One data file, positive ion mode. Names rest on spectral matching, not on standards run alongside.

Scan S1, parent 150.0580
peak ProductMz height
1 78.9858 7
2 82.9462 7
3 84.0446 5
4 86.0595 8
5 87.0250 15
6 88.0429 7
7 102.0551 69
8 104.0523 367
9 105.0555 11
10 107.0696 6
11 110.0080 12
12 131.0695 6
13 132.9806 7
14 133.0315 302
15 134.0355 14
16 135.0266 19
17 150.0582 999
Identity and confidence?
Fragments: 133.0315 C5H9O2S+, 104.0523 C4H10NS+, 102.0551 C4H8NO2+. Composition C5H12NO2S+; not identified further. Class: Carboxylic acids and derivatives. (p = 1.00). Retention 20 s.

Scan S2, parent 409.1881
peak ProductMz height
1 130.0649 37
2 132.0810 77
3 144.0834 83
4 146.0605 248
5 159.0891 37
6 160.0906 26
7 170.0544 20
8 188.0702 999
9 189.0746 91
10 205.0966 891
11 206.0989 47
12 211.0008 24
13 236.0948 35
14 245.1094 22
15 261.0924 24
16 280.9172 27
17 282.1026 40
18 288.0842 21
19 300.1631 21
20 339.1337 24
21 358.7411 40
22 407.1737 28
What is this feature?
Peaks explained: 205.0966 C11H13N2O2+, 188.0702 C11H10NO2+. Composition C22H25N4O4+; not identified further. Class: Indoles and derivatives. (p = 0.99). Retention 99 s.

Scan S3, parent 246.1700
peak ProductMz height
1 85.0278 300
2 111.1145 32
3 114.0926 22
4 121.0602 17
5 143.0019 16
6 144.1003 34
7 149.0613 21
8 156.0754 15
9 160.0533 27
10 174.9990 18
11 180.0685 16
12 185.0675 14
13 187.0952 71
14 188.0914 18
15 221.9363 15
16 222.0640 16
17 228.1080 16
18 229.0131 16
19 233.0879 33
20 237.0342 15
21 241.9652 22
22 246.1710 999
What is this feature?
Assigned ions: 188.0914 C8H14NO4+, 114.0926 C6H12NO+, 85.0278 C4H5O2+. Composition C12H24NO4+; not identified further. (p = 0.99). Retention 107 s.

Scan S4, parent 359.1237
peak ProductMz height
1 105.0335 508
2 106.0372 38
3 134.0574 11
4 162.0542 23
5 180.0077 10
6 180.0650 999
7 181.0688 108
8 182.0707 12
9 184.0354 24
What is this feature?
Peaks explained: 180.0650 C9H10NO3+, 105.0335 C7H5O+. Composition C18H19N2O6+; not identified further. Class: Benzene and substituted derivatives. (p = 0.99). Retention 108 s.

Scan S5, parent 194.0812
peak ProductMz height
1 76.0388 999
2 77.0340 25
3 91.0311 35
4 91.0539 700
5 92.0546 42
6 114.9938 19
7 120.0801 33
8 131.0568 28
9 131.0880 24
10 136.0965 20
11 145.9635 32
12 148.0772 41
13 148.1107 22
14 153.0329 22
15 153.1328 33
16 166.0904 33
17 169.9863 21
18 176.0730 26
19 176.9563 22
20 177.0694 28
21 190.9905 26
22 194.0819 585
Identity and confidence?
Fragment formulas: 120.0801 C8H10N+, 91.0539 C7H7+, 76.0388 C2H6NO2+. [M+H]+ of Phenylacetylglycine (C10H11NO3); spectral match. O=C(O)CNC(=O)Cc1ccccc1. Belongs to Organic acids and derivatives > Carboxylic acids and derivatives. Retention 116 s.

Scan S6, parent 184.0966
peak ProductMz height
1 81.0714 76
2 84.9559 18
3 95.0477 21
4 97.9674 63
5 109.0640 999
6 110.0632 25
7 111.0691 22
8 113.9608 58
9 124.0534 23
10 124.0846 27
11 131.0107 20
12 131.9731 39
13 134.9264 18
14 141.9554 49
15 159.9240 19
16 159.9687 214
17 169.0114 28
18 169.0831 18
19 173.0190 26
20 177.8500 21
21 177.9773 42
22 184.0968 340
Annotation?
Composition C9H14NO3+; not identified further. Class: Carboxylic acids and derivatives. (p = 0.99). Retention 119 s.

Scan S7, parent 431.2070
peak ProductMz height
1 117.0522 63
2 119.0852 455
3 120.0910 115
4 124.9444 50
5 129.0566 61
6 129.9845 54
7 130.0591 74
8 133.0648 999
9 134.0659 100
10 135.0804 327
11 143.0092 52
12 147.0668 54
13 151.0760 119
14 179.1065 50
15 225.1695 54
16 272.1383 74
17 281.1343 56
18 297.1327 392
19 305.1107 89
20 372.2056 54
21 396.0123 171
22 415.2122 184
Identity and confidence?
Assigned ions: 133.0648 C9H9O+, 119.0852 C9H11+. Composition C24H31O7+; not identified further. (p = 0.91). Retention 199 s.

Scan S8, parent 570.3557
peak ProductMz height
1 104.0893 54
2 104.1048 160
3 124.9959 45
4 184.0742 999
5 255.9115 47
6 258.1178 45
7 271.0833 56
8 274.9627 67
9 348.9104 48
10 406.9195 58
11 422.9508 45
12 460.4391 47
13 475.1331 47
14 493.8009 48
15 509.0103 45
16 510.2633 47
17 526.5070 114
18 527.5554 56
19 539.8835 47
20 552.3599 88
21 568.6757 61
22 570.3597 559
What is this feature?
C30H53NO7P+; most likely C30H52NO7P as [M+H]+. No structure assigned. Class: Glycerophospholipids. (p = 0.92). Retention 244 s.

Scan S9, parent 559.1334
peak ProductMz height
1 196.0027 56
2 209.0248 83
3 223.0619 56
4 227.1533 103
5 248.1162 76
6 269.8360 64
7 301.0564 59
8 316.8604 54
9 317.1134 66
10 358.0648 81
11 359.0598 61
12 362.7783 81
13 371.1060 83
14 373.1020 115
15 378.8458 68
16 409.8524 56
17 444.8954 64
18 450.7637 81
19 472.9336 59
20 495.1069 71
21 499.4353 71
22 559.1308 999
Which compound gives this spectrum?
No annotation. Retention 457 s.

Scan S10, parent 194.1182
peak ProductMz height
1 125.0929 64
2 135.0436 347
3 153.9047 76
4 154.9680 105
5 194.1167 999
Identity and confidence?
Composition C11H16NO2+; not identified further. (p = 0.93). Retention 475 s.

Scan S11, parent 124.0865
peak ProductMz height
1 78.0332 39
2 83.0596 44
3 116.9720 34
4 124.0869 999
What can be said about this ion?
Assigned ions: 83.0596 C4H7N2+, 78.0332 C5H4N+. Composition C6H10N3+; not identified further. (p = 1.00). Retention 614 s.

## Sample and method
Sample origin: Mus musculus
Instrument: maXis
Treatment: saline, no Streptococcus
Material: fluid
Study: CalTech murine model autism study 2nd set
